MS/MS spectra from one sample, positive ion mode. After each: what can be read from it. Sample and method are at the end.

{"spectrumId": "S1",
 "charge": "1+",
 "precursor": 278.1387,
 "peak_list": [[70.066, 2.32, "C4H8N+"], [86.097, 1.57, "C5H12N+ (loss of C10H8O4)"], [111.044, 2.85, "C6H7O2+ (loss of C9H13NO2)"], [163.039, 1.50, "C9H7O3+ (loss of C6H13NO)"], [169.050, 2.42, "C8H9O4+ (loss of C7H11N)"], [171.117, 2.44, "C13H15+ (loss of C2H5NO4)"], [190.085, 1.70], [204.101, 2.31], [214.087, 1.63, "C13H12NO2+ (loss of C2H8O2)"], [218.082, 2.53, "C12H12NO3+ (loss of C3H8O)"], [218.117, 5.24, "C13H16NO2+ (loss of C2H4O2)"], [232.096, 4.07], [232.132, 3.17], [234.148, 1.56], [246.112, 3.83], [246.135, 1.57], [250.104, 1.51], [260.092, 4.33], [260.128, 5.24, "C15H18NO3+ (loss of H2O)"], [260.166, 1.46], [261.123, 1.50], [278.139, 100.00, "precursor"]]}
Call: Ion formula C15H20NO4+; adduct and structure open. RT 3.0 min.

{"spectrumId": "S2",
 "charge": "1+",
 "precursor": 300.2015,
 "peak_list": [[89.060, 100.00, "C4H9O2+"], [107.071, 2.08], [133.086, 54.39, "C6H13O3+ (loss of C6H17NO4)"], [177.112, 17.76], [195.123, 3.26], [239.149, 2.44], [283.175, 38.62]]}
Call: C12H26O7, seen as [M+NH4]+; assigned to Hexaethylene glycol, OCCOCCOCCOCCOCCOCCO. RT 3.0 min.
Chance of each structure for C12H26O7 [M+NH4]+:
Hexaethylene glycol, OCCOCCOCCOCCOCCOCCO, p=95%
other, p=5%

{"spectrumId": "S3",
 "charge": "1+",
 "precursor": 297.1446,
 "peak_list": [[74.061, 23.05, "C3H8NO+"], [84.045, 7.18, "C4H6NO+"], [87.045, 13.46, "C4H7O2+"], [89.060, 24.30, "C4H9O2+"], [103.039, 30.79, "C4H7O3+ (loss of C10H14N2O2)"], [131.070, 7.12, "C6H11O3+ (loss of C8H10N2O2)"], [133.086, 6.73, "C6H13O3+ (loss of C8H8N2O2)"], [136.076, 26.81, "C8H10NO+ (loss of C6H11NO4)"], [137.060, 8.17, "C8H9O2+ (loss of C6H12N2O3)"], [179.070, 24.50, "C10H11O3+ (loss of C4H10N2O2)"], [191.069, 6.17], [196.097, 53.56, "C10H14NO3+ (loss of C4H7NO2)"], [205.084, 6.66], [233.079, 8.37], [237.123, 15.15, "C12H17N2O3+ (loss of C2H4O2)"], [252.123, 9.31, "C13H18NO4+ (loss of CH3NO)"], [265.118, 6.83, "C13H17N2O4+ (loss of CH4O)"], [279.098, 8.45], [279.134, 25.29, "C14H19N2O4+ (loss of H2O)"], [280.081, 6.62], [280.118, 9.63], [297.144, 100.00, "precursor"]]}
Call: C14H21N2O5+; most likely C14H20N2O5 as [M+H]+. No structure assigned. RT 3.1 min.
Chance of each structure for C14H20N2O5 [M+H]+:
COC(=O)C(Cc1ccc(O)cc1)NC(=O)C(N)C(C)O (in silico), p=21%
other, p=79%

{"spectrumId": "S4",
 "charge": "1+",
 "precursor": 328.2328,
 "peak_list": [[70.066, 4.09], [84.081, 2.70], [86.097, 2.59], [87.045, 2.83], [89.060, 100.00, "C4H9O2+"], [133.086, 68.41, "C6H13O3+ (loss of C8H21NO4)"], [145.049, 6.85, "C6H9O4+ (loss of C8H25NO3)"], [166.086, 2.50], [177.112, 25.76, "C8H17O4+ (loss of C6H17NO3)"], [184.134, 4.94], [195.123, 5.80, "C8H19O5+ (loss of C6H15NO2)"], [232.096, 3.53], [239.149, 4.36, "C10H23O6+ (loss of C4H11NO)"], [250.107, 2.91], [268.080, 2.78], [268.153, 3.48], [282.097, 3.20], [283.175, 84.57, "C12H27O7+ (loss of C2H7N)"], [283.206, 4.34], [310.094, 2.42], [310.130, 5.57], [310.166, 4.27]]}
Call: C14H34NO7+; most likely C14H30O7 as [M+NH4]+. No structure assigned. RT 3.0 min.

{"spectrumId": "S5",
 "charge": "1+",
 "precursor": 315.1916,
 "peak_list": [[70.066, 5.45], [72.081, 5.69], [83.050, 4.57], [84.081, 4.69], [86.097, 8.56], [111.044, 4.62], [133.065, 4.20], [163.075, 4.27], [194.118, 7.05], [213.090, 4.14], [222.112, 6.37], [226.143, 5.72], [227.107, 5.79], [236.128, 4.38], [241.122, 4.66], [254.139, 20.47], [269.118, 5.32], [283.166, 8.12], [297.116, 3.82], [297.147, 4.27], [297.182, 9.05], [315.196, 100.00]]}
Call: Unknown. RT 3.3 min.

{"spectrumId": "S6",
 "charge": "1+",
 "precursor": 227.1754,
 "peak_list": [[55.055, 3.18], [83.086, 4.48, "C6H11+ (loss of C6H12N2O2)"], [100.112, 100.00, "C6H14N+ (loss of C6H9NO2)"], [167.070, 2.23], [209.165, 26.51, "C12H21N2O+ (loss of H2O)"], [227.175, 39.45, "precursor"]]}
Call: Ion formula C12H23N2O2+; adduct and structure open. RT 3.0 min.

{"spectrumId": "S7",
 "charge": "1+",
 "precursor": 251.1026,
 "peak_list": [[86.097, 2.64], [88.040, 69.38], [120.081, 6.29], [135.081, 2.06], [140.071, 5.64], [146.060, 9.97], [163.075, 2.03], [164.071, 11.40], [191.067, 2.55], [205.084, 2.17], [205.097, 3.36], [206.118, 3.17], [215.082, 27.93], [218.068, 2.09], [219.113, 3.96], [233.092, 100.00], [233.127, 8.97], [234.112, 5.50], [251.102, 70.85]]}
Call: Not annotated. RT 2.9 min.

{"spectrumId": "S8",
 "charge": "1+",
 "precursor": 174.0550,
 "peak_list": [[132.081, 2.13], [146.060, 100.00, "C9H8NO+ (loss of CO)"], [174.055, 64.84, "precursor"]]}
Call: Ion formula C10H8NO2+; adduct and structure open. RT 3.0 min.

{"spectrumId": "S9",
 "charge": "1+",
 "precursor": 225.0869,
 "peak_list": [[91.055, 2.39, "C7H7+ (loss of C3H6N2O4)"], [109.065, 2.56, "C7H9O+ (loss of C3H4N2O3)"], [117.070, 3.13, "C9H9+ (loss of CH4N2O4)"], [119.086, 2.31, "C9H11+ (loss of CH2N2O4)"], [123.081, 2.78, "C8H11O+ (loss of C2H2N2O3)"], [135.081, 2.35, "C9H11O+ (loss of CH2N2O3)"], [137.060, 3.51, "C8H9O2+ (loss of C2H4N2O2)"], [137.096, 2.47, "C9H13O+ (loss of CN2O3)"], [151.075, 2.98, "C9H11O2+ (loss of CH2N2O2)"], [161.071, 10.63, "C9H9N2O+ (loss of CH2O2 + H2O)"], [164.071, 12.37, "C9H10NO2+ (loss of CH3NO2)"], [165.055, 4.24, "C9H9O3+ (loss of CH4N2O)"], [165.091, 3.26], [179.069, 2.83], [179.082, 11.36, "C9H11N2O2+ (loss of CH2O2)"], [180.089, 3.04, "C9H12N2O2+•"], [181.076, 2.48], [202.047, 2.34], [207.077, 21.68, "C10H11N2O3+ (loss of H2O)"], [207.114, 8.39], [220.058, 3.08], [225.088, 100.00, "precursor"]]}
Call: C10H13N2O4+; most likely C10H12N2O4 as [M+H]+. No structure assigned. RT 3.2 min.

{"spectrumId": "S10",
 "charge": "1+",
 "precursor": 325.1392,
 "peak_list": [[84.045, 15.39, "C4H6NO+"], [124.076, 12.17, "C7H10NO+"], [136.076, 100.00, "C8H10NO+ (loss of C7H11NO5)"], [137.060, 26.29, "C8H9O2+ (loss of C7H12N2O4)"], [147.044, 9.69, "C9H7O2+ (loss of C6H14N2O4)"], [153.102, 32.18, "C8H13N2O+ (loss of C7H8O5)"], [155.070, 13.49, "C8H11O3+ (loss of C7H10N2O3)"], [173.096, 9.31, "C12H13O+ (loss of C3H8N2O5)"], [179.070, 53.08, "C10H11O3+ (loss of C5H10N2O3)"], [196.097, 47.97, "C10H14NO3+ (loss of C5H7NO3)"], [202.086, 8.61, "C12H12NO2+ (loss of C3H9NO4)"], [218.117, 18.07, "C13H16NO2+ (loss of C2H5NO4)"], [250.144, 9.49, "C14H20NO3+ (loss of CHNO3)"], [262.108, 9.16, "C14H16NO4+ (loss of CH5NO2)"], [278.139, 32.91], [279.134, 10.68], [280.117, 7.55], [293.113, 11.84, "C14H17N2O5+ (loss of CH4O)"], [307.128, 32.06], [307.166, 12.88], [308.113, 16.16, "C15H18NO6+ (loss of NH3)"], [325.139, 75.63, "precursor"]]}
Call: C15H21N2O6+; most likely C15H20N2O6 as [M+H]+. No structure assigned. Class: Carboxylic acids and derivatives. RT 3.1 min.
Chance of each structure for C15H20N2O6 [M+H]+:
COC(=O)C(Cc1ccc(O)cc1)NC(=O)CCC(N)C(=O)O (in silico), p=13%
other, p=87%

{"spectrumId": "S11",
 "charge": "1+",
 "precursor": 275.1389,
 "peak_list": [[72.081, 4.90, "C4H10N+"], [84.045, 5.35, "C4H6NO+ (loss of C11H13NO2)"], [86.097, 33.98, "C5H12N+ (loss of C10H7NO3)"], [102.055, 9.59, "C4H8NO2+ (loss of C11H11NO)"], [132.102, 8.81, "C6H14NO2+ (loss of C9H5NO)"], [144.066, 3.41, "C6H10NO3+ (loss of C9H9N)"], [151.073, 7.92], [159.081, 2.81, "C11H11O+ (loss of C4H8N2O2)"], [162.076, 19.42], [173.096, 2.96, "C12H13O+ (loss of C3H6N2O2)"], [187.111, 3.02, "C13H15O+ (loss of C2H4N2O2)"], [201.090, 4.10], [215.117, 5.94], [229.084, 4.58], [229.123, 3.37], [231.150, 2.80, "C14H19N2O+ (loss of CO2)"], [239.118, 10.41, "C15H15N2O+ (loss of 2 H2O)"], [243.078, 4.67], [243.114, 3.82, "C14H15N2O2+ (loss of CH4O)"], [257.091, 6.99], [257.127, 9.19], [275.141, 100.00, "precursor"]]}
Call: Ion formula C15H19N2O3+; adduct and structure open. RT 3.4 min.

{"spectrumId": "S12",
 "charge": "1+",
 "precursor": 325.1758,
 "peak_list": [[84.045, 5.19, "C4H6NO+"], [108.081, 4.56, "C7H10N+"], [124.076, 11.67, "C7H10NO+"], [136.076, 100.00, "C8H10NO+ (loss of C8H15NO4)"], [137.060, 10.17, "C8H9O2+ (loss of C8H16N2O3)"], [153.102, 56.69, "C8H13N2O+ (loss of C8H12O4)"], [155.070, 14.49, "C8H11O3+ (loss of C8H14N2O2)"], [173.096, 8.22, "C12H13O+ (loss of C4H12N2O4)"], [179.070, 21.55, "C10H11O3+ (loss of C6H14N2O2)"], [190.123, 7.46, "C12H16NO+ (loss of C4H9NO4)"], [196.097, 19.29, "C10H14NO3+ (loss of C6H11NO2)"], [218.118, 26.32, "C13H16NO2+ (loss of C3H9NO3)"], [230.118, 6.52, "C14H16NO2+ (loss of C2H9NO3)"], [247.144, 7.50, "C14H19N2O2+ (loss of C2H6O3)"], [250.144, 17.33, "C14H20NO3+ (loss of C2H5NO2)"], [278.139, 54.59, "C15H20NO4+ (loss of CH5NO)"], [293.113, 5.24], [293.150, 6.30, "C15H21N2O4+ (loss of CH4O)"], [307.128, 11.48], [307.167, 11.94, "C16H23N2O4+ (loss of H2O)"], [308.113, 5.46], [325.179, 43.95, "precursor"]]}
Call: Ion formula C16H25N2O5+; adduct and structure open. RT 3.2 min.

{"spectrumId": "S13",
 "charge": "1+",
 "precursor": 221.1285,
 "peak_list": [[105.070, 2.33], [119.086, 2.33], [133.101, 2.13], [146.084, 2.14], [147.081, 4.65, "C10H11O+ (loss of C2H6N2O)"], [161.059, 3.00], [161.096, 3.25], [163.112, 2.45], [175.075, 4.19, "C11H11O2+ (loss of CH6N2)"], [175.124, 4.67, "C11H15N2+ (loss of CH2O2)"], [188.095, 2.43], [203.118, 100.00, "C12H15N2O+ (loss of H2O)"], [221.130, 63.33, "precursor"]]}
Call: C12H17N2O2+; most likely C12H16N2O2 as [M+H]+. No structure assigned. RT 3.2 min.

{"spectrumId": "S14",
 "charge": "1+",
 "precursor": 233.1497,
 "peak_list": [[60.045, 37.87, "C2H6NO+ (loss of C8H15NO3)"], [70.029, 4.37, "C3H4NO+ (loss of C7H17NO3)"], [86.097, 67.53, "C5H12N+ (loss of C5H9NO4)"], [87.056, 4.18, "C3H7N2O+ (loss of C7H14O3)"], [111.027, 2.55], [128.107, 2.53, "C7H14NO+ (loss of C3H7NO3)"], [131.086, 2.31], [145.065, 2.22], [145.101, 3.41], [146.118, 100.00, "C7H16NO2+ (loss of C3H5NO2)"], [155.118, 2.46, "C8H15N2O+ (loss of C2H6O3)"], [159.080, 3.43], [159.117, 2.40], [173.097, 3.52], [173.129, 43.04, "C8H17N2O2+ (loss of C2H4O2)"], [187.075, 3.80], [187.111, 3.68], [201.124, 3.02, "C9H17N2O3+ (loss of CH4O)"], [215.140, 3.23, "C10H19N2O3+ (loss of H2O)"], [233.150, 4.56, "precursor"]]}
Call: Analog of Serylleucine (CC(C)CC(NC(=O)C(N)CO)C(=O)O); mass difference +14.0157, +CH2. Formula C10H20N2O4, [M+H]+. Probably one more CH2 (methylated form or homolog); the site is not known. Treat the relationship as a lead only. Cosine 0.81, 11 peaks. RT 3.3 min.

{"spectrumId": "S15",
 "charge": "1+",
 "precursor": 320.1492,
 "peak_list": [[70.066, 1.99], [72.081, 1.47], [96.081, 2.17], [110.060, 1.43], [130.086, 1.27], [202.123, 5.58, "C13H16NO+ (loss of C4H6O4)"], [202.159, 2.96, "C14H20N+ (loss of C3H2O5)"], [216.103, 1.48], [221.092, 1.72], [230.117, 2.06], [230.154, 54.59, "C15H20NO+ (loss of C2H2O4)"], [240.138, 4.41, "C16H18NO+ (loss of CH4O4)"], [248.129, 1.42], [256.134, 1.73], [258.149, 23.57, "C16H20NO2+ (loss of CH2O3)"], [260.094, 1.37], [274.111, 1.99], [274.145, 1.38], [276.159, 8.67, "C16H22NO3+ (loss of CO2)"], [302.109, 2.60], [302.142, 3.97], [320.150, 100.00, "precursor"]]}
Call: Ion formula C17H22NO5+; adduct and structure open. RT 3.0 min.

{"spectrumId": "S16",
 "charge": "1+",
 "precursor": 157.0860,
 "peak_list": [[55.019, 4.89, "C3H3O+ (loss of C5H10O2)"], [55.055, 4.97, "C4H7+ (loss of C4H6O3)"], [67.055, 5.73, "C5H7+ (loss of C3H6O3)"], [69.071, 10.75, "C5H9+ (loss of C3H4O3)"], [79.055, 38.55, "C6H7+ (loss of C2H6O3)"], [83.050, 8.72, "C5H7O+ (loss of C3H6O2)"], [93.070, 79.44, "C7H9+ (loss of CH2O2 + H2O)"], [95.050, 5.30, "C6H7O+ (loss of C2H6O2)"], [95.086, 7.26, "C7H11+ (loss of CH2O3)"], [97.029, 9.00, "C5H5O2+ (loss of C3H8O)"], [97.065, 100.00, "C6H9O+ (loss of C2H4O2)"], [99.044, 13.53, "C5H7O2+ (loss of C3H6O)"], [111.044, 6.10, "C6H7O2+ (loss of C2H6O)"], [111.081, 65.87, "C7H11O+ (loss of CH2O2)"], [115.964, 6.28], [121.065, 25.95, "C8H9O+ (loss of 2 H2O)"], [125.060, 8.24, "C7H9O2+ (loss of CH4O)"], [129.070, 5.82], [133.975, 7.59], [139.075, 81.59, "C8H11O2+ (loss of H2O)"], [142.078, 8.12], [157.086, 20.61, "precursor"]]}
Call: Ion formula C8H13O3+; adduct and structure open. RT 2.9 min.

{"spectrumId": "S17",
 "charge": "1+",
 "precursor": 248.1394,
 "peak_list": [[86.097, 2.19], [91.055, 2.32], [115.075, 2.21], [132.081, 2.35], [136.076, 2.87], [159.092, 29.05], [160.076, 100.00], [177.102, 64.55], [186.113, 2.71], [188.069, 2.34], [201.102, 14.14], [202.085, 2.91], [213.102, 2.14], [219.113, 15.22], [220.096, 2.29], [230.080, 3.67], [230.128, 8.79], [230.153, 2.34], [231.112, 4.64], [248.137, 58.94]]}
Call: Unknown. RT 2.9 min.

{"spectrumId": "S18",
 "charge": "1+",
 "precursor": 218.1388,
 "peak_list": [[69.070, 3.80], [86.061, 2.35], [86.097, 4.45, "C5H12N+ (loss of C5H8O4)"], [87.045, 4.97, "C4H7O2+ (loss of C6H13NO2)"], [87.100, 2.50], [96.081, 8.81, "C6H10N+ (loss of C4H10O4)"], [97.065, 2.11], [114.092, 100.00, "C6H12NO+ (loss of C4H8O3)"], [115.076, 2.81], [120.081, 2.75], [132.102, 18.87, "C6H14NO2+ (loss of C4H6O2)"], [200.128, 28.52, "C10H18NO3+ (loss of H2O)"], [218.137, 5.85, "precursor"]]}
Call: Ion formula C10H20NO4+; adduct and structure open. RT 2.9 min.

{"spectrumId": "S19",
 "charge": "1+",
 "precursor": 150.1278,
 "peak_list": [[91.055, 100.00, "C7H7+ (loss of C3H9N)"], [99.004, 3.14], [119.086, 45.34, "C9H11+ (loss of CH5N)"], [122.019, 10.61], [150.128, 26.51, "precursor"]]}
Call: Ion formula C10H16N+; adduct and structure open. Class: Benzene and substituted derivatives. RT 3.4 min.

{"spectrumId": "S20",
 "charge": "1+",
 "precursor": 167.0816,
 "peak_list": [[79.055, 2.31], [80.050, 3.09], [84.960, 54.49], [85.065, 2.41], [93.070, 4.59, "C7H9+ (loss of CH2N2O2)"], [102.971, 14.22], [107.050, 6.32, "C7H7O+ (loss of CH4N2O)"], [107.061, 21.44, "C6H7N2+ (loss of C2H4O2)"], [107.086, 4.26], [108.045, 3.02], [108.069, 6.37], [111.081, 3.12], [120.981, 7.09], [121.065, 5.90], [121.101, 3.24], [125.096, 3.15], [135.055, 100.00, "C7H7N2O+ (loss of CH4O)"], [139.076, 5.88], [143.997, 4.17], [149.096, 2.99], [153.066, 2.60], [167.082, 14.37, "precursor"]]}
Call: C8H11N2O2+; most likely C8H10N2O2 as [M+H]+. No structure assigned. RT 3.3 min.

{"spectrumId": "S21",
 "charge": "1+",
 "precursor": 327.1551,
 "peak_list": [[70.066, 9.36, "C4H8N+"], [84.081, 6.95, "C5H10N+"], [87.045, 12.16, "C4H7O2+"], [89.060, 7.31, "C4H9O2+"], [124.076, 28.17, "C7H10NO+"], [163.076, 7.44, "C10H11O2+ (loss of C5H12N2O4)"], [180.101, 12.49], [189.091, 7.31, "C12H13O2+ (loss of C3H10N2O4)"], [194.118, 7.17, "C11H16NO2+ (loss of C4H7NO4)"], [217.085, 8.75], [245.080, 6.93], [253.118, 11.90, "C12H17N2O4+ (loss of C3H6O2)"], [263.093, 10.19, "C14H15O5+ (loss of CH8N2O)"], [267.134, 7.78, "C13H19N2O4+ (loss of C2H4O2)"], [281.113, 9.60, "C13H17N2O5+ (loss of C2H6O)"], [281.150, 7.48, "C14H21N2O4+ (loss of CH2O2)"], [282.134, 8.89, "C14H20NO5+ (loss of CH3NO)"], [295.129, 12.35, "C14H19N2O5+ (loss of CH4O)"], [309.107, 21.97], [309.144, 23.85], [310.128, 11.53], [327.157, 100.00, "precursor"]]}
Call: Ion formula C15H23N2O6+; adduct and structure open. Another ion of the same compound would help confirm this. RT 2.9 min.

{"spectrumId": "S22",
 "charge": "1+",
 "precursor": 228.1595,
 "peak_list": [[91.055, 2.66, "C7H7+ (loss of C5H15NO3)"], [93.070, 3.63, "C7H9+ (loss of C5H13NO3)"], [95.086, 2.42, "C7H11+ (loss of C5H11NO3)"], [102.055, 3.41, "C4H8NO2+ (loss of C8H14O)"], [105.070, 2.91, "C8H9+ (loss of C4H13NO3)"], [119.086, 16.71, "C9H11+ (loss of C3H11NO3)"], [122.097, 4.46, "C8H12N+ (loss of C4H10O3)"], [128.071, 2.45, "C6H10NO2+ (loss of C6H12O)"], [133.101, 14.09, "C10H13+ (loss of C2H9NO3)"], [136.112, 34.13, "C9H14N+ (loss of C3H8O3)"], [154.087, 2.44, "C8H12NO2+ (loss of C4H10O)"], [154.123, 26.54, "C9H16NO+ (loss of C3H6O2)"], [156.102, 6.64, "C8H14NO2+ (loss of C4H8O)"], [161.096, 2.25, "C11H13O+ (loss of CH9NO2)"], [168.102, 2.33, "C9H14NO2+ (loss of C3H8O)"], [178.123, 4.27, "C11H16NO+ (loss of CH6O2)"], [182.118, 3.46, "C10H16NO2+ (loss of C2H6O)"], [192.175, 3.70], [210.113, 9.99], [210.149, 24.94, "C12H20NO2+ (loss of H2O)"], [210.184, 9.17], [228.159, 100.00, "precursor"]]}
Call: C12H22NO3+; most likely C12H21NO3 as [M+H]+. No structure assigned. RT 3.1 min.

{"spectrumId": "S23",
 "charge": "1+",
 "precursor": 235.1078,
 "peak_list": [[84.081, 2.85], [114.092, 3.59], [130.065, 14.56, "C9H8N+ (loss of C3H7NO3)"], [132.044, 8.00, "C8H6NO+ (loss of C4H9NO2)"], [143.118, 13.64], [157.076, 9.97, "C10H9N2+ (loss of C2H6O3)"], [158.060, 33.42, "C10H8NO+ (loss of C2H7NO2)"], [175.087, 100.00, "C10H11N2O+ (loss of C2H4O2)"], [186.055, 3.73], [199.181, 13.16], [217.098, 10.30, "C12H13N2O2+ (loss of H2O)"], [218.081, 7.67, "C12H12NO3+ (loss of NH3)"], [235.109, 37.11, "precursor"]]}
Call: C12H15N2O3+; most likely C12H14N2O3 as [M+H]+. No structure assigned. RT 3.1 min.
Chance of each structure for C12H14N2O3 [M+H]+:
COC(=O)C(N)CC1C(=O)Nc2ccccc21 (in silico), p=15%
COC(=O)CC1c2ccccc2NC(=O)C1N, p=5%
COC(=O)C1CC2c3ccccc3NOC2N1, p=5%
COC(=O)C1CC2(O)c3ccccc3NC2N1, p=5%
other, p=70%

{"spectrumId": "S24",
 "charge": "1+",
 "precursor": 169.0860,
 "peak_list": [[55.018, 2.47], [67.055, 2.42], [71.050, 5.26, "C4H7O+ (loss of C5H6O2)"], [79.055, 3.02], [81.070, 14.43, "C6H9+ (loss of C3H4O3)"], [83.050, 2.63], [85.065, 7.28, "C5H9O+ (loss of C4H4O2)"], [95.050, 5.18, "C6H7O+ (loss of C3H6O2)"], [95.086, 5.81, "C7H11+ (loss of C2H2O3)"], [99.044, 12.71, "C5H7O2+ (loss of C4H6O)"], [105.070, 2.45], [109.029, 2.58], [109.065, 30.32, "C7H9O+ (loss of C2H4O2)"], [111.044, 4.50, "C6H7O2+ (loss of C3H6O)"], [123.044, 3.07], [123.081, 24.22, "C8H11O+ (loss of CH2O2)"], [127.075, 100.00, "C7H11O2+ (loss of C2H2O)"], [133.065, 2.45], [141.055, 5.01, "C7H9O3+ (loss of C2H4)"], [141.091, 24.98, "C8H13O2+ (loss of CO)"], [151.075, 30.15, "C9H11O2+ (loss of H2O)"], [169.086, 63.48, "precursor"]]}
Call: Ion formula C9H13O3+; adduct and structure open. RT 3.2 min.

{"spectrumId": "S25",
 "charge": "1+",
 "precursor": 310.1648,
 "peak_list": [[88.040, 15.54, "C3H6NO2+"], [132.081, 4.10, "C9H10N+ (loss of C7H14O5)"], [149.096, 3.34, "C10H13O+ (loss of C6H11NO4)"], [160.075, 5.39, "C10H10NO+ (loss of C6H14O4)"], [165.091, 4.05, "C10H13O2+ (loss of C6H11NO3)"], [190.123, 3.92, "C12H16NO+ (loss of C4H8O4)"], [191.107, 3.74, "C12H15O2+ (loss of C4H9NO3)"], [192.102, 9.78, "C11H14NO2+ (loss of C5H10O3)"], [208.134, 3.39, "C12H18NO2+ (loss of C4H6O3)"], [218.117, 3.00, "C13H16NO2+ (loss of C3H8O3)"], [232.133, 3.26, "C14H18NO2+ (loss of C2H6O3)"], [236.129, 2.71, "C13H18NO3+ (loss of C3H6O2)"], [246.113, 2.86, "C14H16NO3+ (loss of C2H8O2)"], [250.144, 16.32, "C14H20NO3+ (loss of C2H4O2)"], [252.124, 3.04, "C13H18NO4+ (loss of C3H6O)"], [264.123, 3.75], [268.155, 4.58, "C14H22NO4+ (loss of C2H2O)"], [274.107, 2.52], [278.102, 2.91], [292.082, 2.57], [292.118, 6.31], [310.165, 100.00, "precursor"]]}
Call: Ion formula C16H24NO5+; adduct and structure open. RT 3.3 min.

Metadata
Source given for the study: dissolved organic matter
MS platform: Q Exactive Plus
Preparation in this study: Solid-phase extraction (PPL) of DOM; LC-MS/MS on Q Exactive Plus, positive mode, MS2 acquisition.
Material: dissolved organic matter, PPL extract
Study: NIOZ data for DOM interlaboratory study
MassIVE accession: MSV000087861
